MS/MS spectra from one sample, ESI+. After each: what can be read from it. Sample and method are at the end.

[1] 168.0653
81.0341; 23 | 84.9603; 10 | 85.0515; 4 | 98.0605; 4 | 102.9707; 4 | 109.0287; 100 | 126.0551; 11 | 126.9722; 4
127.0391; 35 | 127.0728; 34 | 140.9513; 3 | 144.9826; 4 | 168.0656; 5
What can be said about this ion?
Composition C8H10NO3+; not identified further. Estimated probability 0.99. RT = 940 s.
Peaks: 168.0656 C8H10NO3+ (precursor); 127.0391 C6H7O3+ (C2H3N lost); 126.0551 C6H8NO2+ (C2H2O lost); 109.0287 C6H5O2+ (C2H5NO lost); 98.0605 C5H8NO+ (C3H2O2 lost); 81.0341 C5H5O+ (C3H5NO2 lost)

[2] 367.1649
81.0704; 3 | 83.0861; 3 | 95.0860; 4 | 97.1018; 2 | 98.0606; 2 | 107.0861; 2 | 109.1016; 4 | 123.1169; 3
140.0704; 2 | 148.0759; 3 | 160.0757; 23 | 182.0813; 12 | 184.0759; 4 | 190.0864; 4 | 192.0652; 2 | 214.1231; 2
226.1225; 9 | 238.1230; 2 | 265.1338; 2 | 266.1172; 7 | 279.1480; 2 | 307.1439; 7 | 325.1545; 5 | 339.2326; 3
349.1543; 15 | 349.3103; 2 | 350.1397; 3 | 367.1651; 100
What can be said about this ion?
C21H23N2O4+; most likely C21H22N2O4 as [M+H]+. No structure assigned. Estimated probability 0.92. RT = 858 s.
Chance of each structure for C21H22N2O4 [M+H]+: Speradine a, CC(=O)C1=C(O)C2C3C4C(=O)N(C)c5cccc(c54)CC3C(C)(C)N2C1=O: 0.23; something else: 0.77
Peaks: 367.1651 C21H23N2O4+ (precursor); 350.1397 C21H20NO4+ (NH3 lost); 349.1543 C21H21N2O3+ (H2O lost); 325.1545 C19H21N2O3+ (C2H2O lost); 307.1439 C19H19N2O2+ (C2H4O2 lost); 266.1172 C17H16NO2+; 265.1338 C17H17N2O+; 238.1230 C16H16NO+; 226.1225 C15H16NO+; 214.1231 C14H16NO+; 192.0652 C10H10NO3+; 190.0864 C11H12NO2+; 184.0759 C12H10NO+; 182.0813 C9H12NO3+; 160.0757 C10H10NO+; 148.0759 C9H10NO+; 140.0704 C7H10NO2+; 123.1169 C9H15+; 109.1016 C8H13+; 107.0861 C8H11+; 98.0606 C5H8NO+; 97.1018 C7H13+; 95.0860 C7H11+; 83.0861 C6H11+; 81.0704 C6H9+

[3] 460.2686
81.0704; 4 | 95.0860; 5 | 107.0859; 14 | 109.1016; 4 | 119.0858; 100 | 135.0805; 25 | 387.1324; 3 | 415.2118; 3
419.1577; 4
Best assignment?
Ion C26H38NO6+; neutral C26H34O6, RDBE 10; structure open. RT = 876 s.
Peaks: 135.0805 C9H11O+; 119.0858 C9H11+; 107.0859 C8H11+; 95.0860 C7H11+

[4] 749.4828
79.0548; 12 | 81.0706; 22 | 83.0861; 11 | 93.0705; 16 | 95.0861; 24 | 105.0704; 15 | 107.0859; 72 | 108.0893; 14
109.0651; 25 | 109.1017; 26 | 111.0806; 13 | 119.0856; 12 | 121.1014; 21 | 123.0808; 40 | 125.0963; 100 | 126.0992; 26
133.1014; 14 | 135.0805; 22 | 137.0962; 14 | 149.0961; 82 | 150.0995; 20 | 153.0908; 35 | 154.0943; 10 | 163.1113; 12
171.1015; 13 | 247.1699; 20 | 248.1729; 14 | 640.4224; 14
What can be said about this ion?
Composition C42H69O11+; not identified further. Estimated probability 0.96. RT = 800 s.
Peaks: 247.1699 C16H23O2+; 171.1015 C9H15O3+; 163.1113 C11H15O+; 153.0908 C9H13O2+; 149.0961 C10H13O+; 137.0962 C9H13O+; 135.0805 C9H11O+; 133.1014 C10H13+; 125.0963 C8H13O+; 123.0808 C8H11O+; 121.1014 C9H13+; 119.0856 C9H11+; 111.0806 C7H11O+; 109.1017 C8H13+; 109.0651 C7H9O+; 107.0859 C8H11+; 105.0704 C8H9+; 95.0861 C7H11+; 93.0705 C7H9+; 83.0861 C6H11+; 81.0706 C6H9+; 79.0548 C6H7+

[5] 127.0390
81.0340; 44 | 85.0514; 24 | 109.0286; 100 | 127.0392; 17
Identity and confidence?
Composition C6H7O3+; not identified further. Estimated probability 1.00. RT = 935 s.
Peaks: 127.0392 C6H7O3+ (precursor); 109.0286 C6H5O2+ (H2O lost); 81.0340 C5H5O+ (CH2O2 lost)

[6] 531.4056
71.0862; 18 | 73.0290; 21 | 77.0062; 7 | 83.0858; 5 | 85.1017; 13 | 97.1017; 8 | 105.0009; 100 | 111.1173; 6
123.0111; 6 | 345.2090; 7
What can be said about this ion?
C30H58O5S, [M+H]+: CCCCCCCCCCCCOC(=O)CCSCCC(=O)OCCCCCCC(O)CCCCC or an isomer (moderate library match). The spectrum does not place double bonds or branches. RT = 920 s.
Peaks: 345.2090 C18H33O4S+; 123.0111 C3H7O3S+; 111.1173 C8H15+; 105.0009 C3H5O2S+; 97.1017 C7H13+; 85.1017 C6H13+; 83.0858 C6H11+; 77.0062 C2H5OS+; 73.0290 C3H5O2+; 71.0862 C5H11+

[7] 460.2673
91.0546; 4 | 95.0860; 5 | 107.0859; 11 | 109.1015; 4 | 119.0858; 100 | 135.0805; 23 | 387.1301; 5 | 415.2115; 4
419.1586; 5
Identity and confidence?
Best formula C25H35N5O2 as [M+Na]+; not identified further. RT = 871 s.
Peaks: 415.2115 C23H28N4NaO2+ (C2H7N lost); 135.0805 C9H11O+; 119.0858 C9H11+; 107.0859 C8H11+; 95.0860 C7H11+; 91.0546 C7H7+

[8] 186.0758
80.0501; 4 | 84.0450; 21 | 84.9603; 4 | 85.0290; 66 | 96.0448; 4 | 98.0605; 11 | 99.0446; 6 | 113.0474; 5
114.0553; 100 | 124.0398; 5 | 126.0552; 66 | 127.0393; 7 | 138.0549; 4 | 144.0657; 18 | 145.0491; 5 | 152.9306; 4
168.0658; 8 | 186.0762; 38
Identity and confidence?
Composition C8H12NO4+; not identified further. Estimated probability 1.00. RT = 959 s.
Peaks: 186.0762 C8H12NO4+ (precursor); 168.0658 C8H10NO3+ (H2O lost); 145.0491 C6H9O4+ (C2H3N lost); 144.0657 C6H10NO3+ (C2H2O lost); 138.0549 C7H8NO2+ (CH4O2 lost); 127.0393 C6H7O3+ (C2H5NO lost); 126.0552 C6H8NO2+ (C2H4O2 lost); 124.0398 C6H6NO2+ (C2H6O2 lost); 114.0553 C5H8NO2+ (C3H4O2 lost); 99.0446 C5H7O2+ (C3H5NO2 lost); 98.0605 C5H8NO+ (C3H4O3 lost); 85.0290 C4H5O2+; 84.0450 C4H6NO+

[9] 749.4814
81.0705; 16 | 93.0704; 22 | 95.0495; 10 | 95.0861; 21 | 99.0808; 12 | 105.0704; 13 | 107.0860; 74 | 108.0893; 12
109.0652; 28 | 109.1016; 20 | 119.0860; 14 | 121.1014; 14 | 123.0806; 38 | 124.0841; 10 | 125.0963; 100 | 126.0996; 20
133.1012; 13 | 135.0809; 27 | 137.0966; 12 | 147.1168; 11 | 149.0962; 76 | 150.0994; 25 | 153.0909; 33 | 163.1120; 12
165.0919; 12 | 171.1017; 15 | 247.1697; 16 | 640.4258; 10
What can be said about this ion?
Composition C42H69O11+; not identified further. Estimated probability 0.96. RT = 798 s.
Peaks: 247.1697 C16H23O2+; 171.1017 C9H15O3+; 165.0919 C10H13O2+; 163.1120 C11H15O+; 153.0909 C9H13O2+; 149.0962 C10H13O+; 147.1168 C11H15+; 137.0966 C9H13O+; 135.0809 C9H11O+; 133.1012 C10H13+; 125.0963 C8H13O+; 123.0806 C8H11O+; 121.1014 C9H13+; 119.0860 C9H11+; 109.1016 C8H13+; 109.0652 C7H9O+; 107.0860 C8H11+; 105.0704 C8H9+; 99.0808 C6H11O+; 95.0861 C7H11+; 95.0495 C6H7O+; 93.0704 C7H9+; 81.0705 C6H9+

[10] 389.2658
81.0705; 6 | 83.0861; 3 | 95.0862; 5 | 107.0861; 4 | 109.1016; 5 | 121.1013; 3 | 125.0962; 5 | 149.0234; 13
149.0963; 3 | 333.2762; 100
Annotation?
C22H38NaO4+; most likely C22H38O4 as [M+Na]+. No structure assigned. Another ion of the same compound would help confirm this. Estimated probability 0.90. RT = 802 s.
Peaks: 333.2762 C20H38NaO2+ (C2O2 lost); 125.0962 C8H13O+; 109.1016 C8H13+; 107.0861 C8H11+; 95.0862 C7H11+; 81.0705 C6H9+

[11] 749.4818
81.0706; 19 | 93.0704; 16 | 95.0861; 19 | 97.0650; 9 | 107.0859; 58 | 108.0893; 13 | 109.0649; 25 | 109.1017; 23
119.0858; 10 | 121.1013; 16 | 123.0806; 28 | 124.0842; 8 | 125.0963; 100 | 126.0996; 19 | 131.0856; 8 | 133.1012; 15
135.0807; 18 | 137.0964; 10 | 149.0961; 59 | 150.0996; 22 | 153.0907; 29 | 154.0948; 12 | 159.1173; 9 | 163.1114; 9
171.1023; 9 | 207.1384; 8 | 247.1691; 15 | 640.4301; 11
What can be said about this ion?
Composition C42H69O11+; not identified further. Estimated probability 0.96. RT = 799 s.
Peaks: 247.1691 C16H23O2+; 207.1384 C13H19O2+; 171.1023 C9H15O3+; 163.1114 C11H15O+; 159.1173 C12H15+; 153.0907 C9H13O2+; 149.0961 C10H13O+; 137.0964 C9H13O+; 135.0807 C9H11O+; 133.1012 C10H13+; 131.0856 C10H11+; 125.0963 C8H13O+; 123.0806 C8H11O+; 121.1013 C9H13+; 119.0858 C9H11+; 109.1017 C8H13+; 109.0649 C7H9O+; 107.0859 C8H11+; 97.0650 C6H9O+; 95.0861 C7H11+; 93.0704 C7H9+; 81.0706 C6H9+

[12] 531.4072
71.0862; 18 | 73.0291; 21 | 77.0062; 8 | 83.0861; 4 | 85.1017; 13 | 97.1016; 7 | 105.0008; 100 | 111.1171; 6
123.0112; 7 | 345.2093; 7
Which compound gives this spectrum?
[M+H]+ of C30H58O5S; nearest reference CCCCCCCCCCCCOC(=O)CCSCCC(=O)OCCCCCCC(O)CCCCC, or a close isomer. The spectrum does not place double bonds or branches. RT = 918 s.
Peaks: 345.2093 C18H33O4S+; 123.0112 C3H7O3S+; 111.1171 C8H15+; 105.0008 C3H5O2S+; 97.1016 C7H13+; 85.1017 C6H13+; 83.0861 C6H11+; 77.0062 C2H5OS+; 73.0291 C3H5O2+; 71.0862 C5H11+

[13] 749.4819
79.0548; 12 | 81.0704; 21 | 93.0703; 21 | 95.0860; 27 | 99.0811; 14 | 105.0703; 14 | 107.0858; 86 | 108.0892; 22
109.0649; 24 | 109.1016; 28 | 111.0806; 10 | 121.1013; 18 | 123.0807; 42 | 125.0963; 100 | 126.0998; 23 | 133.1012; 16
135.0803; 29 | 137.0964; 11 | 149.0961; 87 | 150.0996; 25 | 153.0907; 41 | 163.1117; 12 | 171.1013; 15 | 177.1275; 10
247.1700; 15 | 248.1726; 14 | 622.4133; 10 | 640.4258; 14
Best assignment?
Composition C42H69O11+; not identified further. Estimated probability 0.96. RT = 794 s.
Peaks: 247.1700 C16H23O2+; 177.1275 C12H17O+; 171.1013 C9H15O3+; 163.1117 C11H15O+; 153.0907 C9H13O2+; 149.0961 C10H13O+; 137.0964 C9H13O+; 135.0803 C9H11O+; 133.1012 C10H13+; 125.0963 C8H13O+; 123.0807 C8H11O+; 121.1013 C9H13+; 111.0806 C7H11O+; 109.1016 C8H13+; 109.0649 C7H9O+; 107.0858 C8H11+; 105.0703 C8H9+; 99.0811 C6H11O+; 95.0860 C7H11+; 93.0703 C7H9+; 81.0704 C6H9+; 79.0548 C6H7+

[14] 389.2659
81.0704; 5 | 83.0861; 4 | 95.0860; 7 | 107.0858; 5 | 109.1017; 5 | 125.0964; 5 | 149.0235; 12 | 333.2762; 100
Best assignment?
C22H38NaO4+; most likely C22H38O4 as [M+Na]+. No structure assigned. Another ion of the same compound would help confirm this. Estimated probability 0.90. RT = 802 s.
Peaks: 333.2762 C20H38NaO2+ (C2O2 lost); 125.0964 C8H13O+; 109.1017 C8H13+; 107.0858 C8H11+; 95.0860 C7H11+; 81.0704 C6H9+

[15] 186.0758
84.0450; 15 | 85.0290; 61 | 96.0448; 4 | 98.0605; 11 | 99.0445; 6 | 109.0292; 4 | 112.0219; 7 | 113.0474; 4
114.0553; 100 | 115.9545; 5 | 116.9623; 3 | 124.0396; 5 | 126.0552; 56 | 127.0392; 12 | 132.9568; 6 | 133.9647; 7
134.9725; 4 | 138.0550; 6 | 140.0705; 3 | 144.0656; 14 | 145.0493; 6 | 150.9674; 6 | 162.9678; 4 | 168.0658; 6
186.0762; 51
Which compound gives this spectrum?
Composition C8H12NO4+; not identified further. Estimated probability 1.00. RT = 934 s.
Peaks: 186.0762 C8H12NO4+ (precursor); 168.0658 C8H10NO3+ (H2O lost); 145.0493 C6H9O4+ (C2H3N lost); 144.0656 C6H10NO3+ (C2H2O lost); 138.0550 C7H8NO2+ (CH4O2 lost); 127.0392 C6H7O3+ (C2H5NO lost); 126.0552 C6H8NO2+ (C2H4O2 lost); 124.0396 C6H6NO2+ (C2H6O2 lost); 114.0553 C5H8NO2+ (C3H4O2 lost); 99.0445 C5H7O2+ (C3H5NO2 lost); 98.0605 C5H8NO+ (C3H4O3 lost); 85.0290 C4H5O2+; 84.0450 C4H6NO+

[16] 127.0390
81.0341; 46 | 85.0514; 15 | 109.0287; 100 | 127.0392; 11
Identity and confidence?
Composition C6H7O3+; not identified further. Estimated probability 1.00. RT = 959 s.
Peaks: 127.0392 C6H7O3+ (precursor); 109.0287 C6H5O2+ (H2O lost); 81.0341 C5H5O+ (CH2O2 lost)

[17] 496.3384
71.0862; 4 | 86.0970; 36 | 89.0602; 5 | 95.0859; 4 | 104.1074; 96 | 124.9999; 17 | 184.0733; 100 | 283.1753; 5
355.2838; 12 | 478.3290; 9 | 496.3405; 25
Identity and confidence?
LPC 16:0, C24H50NO7P, [M+H]+; lysophosphatidylcholine by its class-specific fragments. RT = 794 s.
Peaks: 496.3405 C24H51NO7P+ (precursor); 478.3290 C24H49NO6P+ (H2O lost); 355.2838 C21H39O4+; 184.0733 C5H15NO4P+; 124.9999 C2H6O4P+; 104.1074 C5H14NO+; 86.0970 C5H12N+

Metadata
Organism listed for the study: Streptomyces
MS platform: Q Exactive
Sample: extract: methanol
Study: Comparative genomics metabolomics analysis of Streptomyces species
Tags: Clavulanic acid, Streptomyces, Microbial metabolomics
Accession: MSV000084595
